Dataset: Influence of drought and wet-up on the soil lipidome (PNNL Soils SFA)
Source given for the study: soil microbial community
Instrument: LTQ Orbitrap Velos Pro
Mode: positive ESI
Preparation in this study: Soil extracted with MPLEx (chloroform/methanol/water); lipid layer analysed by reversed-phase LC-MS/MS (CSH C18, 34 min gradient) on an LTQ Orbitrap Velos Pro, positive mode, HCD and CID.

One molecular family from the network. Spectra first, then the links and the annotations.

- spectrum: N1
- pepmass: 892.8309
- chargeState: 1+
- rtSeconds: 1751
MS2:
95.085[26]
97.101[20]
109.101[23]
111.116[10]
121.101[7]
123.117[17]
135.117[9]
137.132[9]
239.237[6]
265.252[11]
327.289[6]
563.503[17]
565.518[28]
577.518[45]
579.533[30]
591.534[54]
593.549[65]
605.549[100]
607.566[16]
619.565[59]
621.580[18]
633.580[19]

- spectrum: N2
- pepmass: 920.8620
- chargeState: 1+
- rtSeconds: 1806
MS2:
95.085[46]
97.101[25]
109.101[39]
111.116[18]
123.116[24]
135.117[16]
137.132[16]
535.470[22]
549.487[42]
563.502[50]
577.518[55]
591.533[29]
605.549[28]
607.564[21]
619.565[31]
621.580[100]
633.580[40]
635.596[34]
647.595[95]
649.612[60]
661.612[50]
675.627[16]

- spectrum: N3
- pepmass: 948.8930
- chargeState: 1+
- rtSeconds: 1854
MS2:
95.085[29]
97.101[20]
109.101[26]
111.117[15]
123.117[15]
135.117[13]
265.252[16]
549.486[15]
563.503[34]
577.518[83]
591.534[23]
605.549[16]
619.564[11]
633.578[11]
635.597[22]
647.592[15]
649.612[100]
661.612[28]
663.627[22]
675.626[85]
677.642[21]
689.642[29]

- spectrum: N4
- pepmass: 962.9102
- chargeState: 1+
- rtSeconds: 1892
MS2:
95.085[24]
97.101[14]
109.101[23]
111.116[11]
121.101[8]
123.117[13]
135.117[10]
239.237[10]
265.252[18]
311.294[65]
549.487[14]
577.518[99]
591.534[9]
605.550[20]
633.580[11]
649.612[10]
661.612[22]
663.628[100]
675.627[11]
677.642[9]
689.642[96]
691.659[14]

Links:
N3 = N1 +C4H8 (56.062)
N3 = N2 +C2H4 (28.031)
N4 = N3 +CH2 (14.017)

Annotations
N1: [M+NH4]+ of TG 53:1, C56H106O6 (rule-based lipid annotation).
N3: Level 3: TG 57:1 | C60H114O6 | [M+NH4]+.
N2: Fragments: 661.612 C43H81O4+, 649.612 C42H81O4+, 647.595 C42H79O4+, 621.580 C40H77O4+, 577.518 C37H69O4+, 563.502 C36H67O4+. Level 3: TG 55:1 | C58H110O6 | [M+NH4]+. Only the total of carbons and double bonds is known.
N4: triacylglycerol; TG 58:1; C61H116O6; [M+NH4]+.
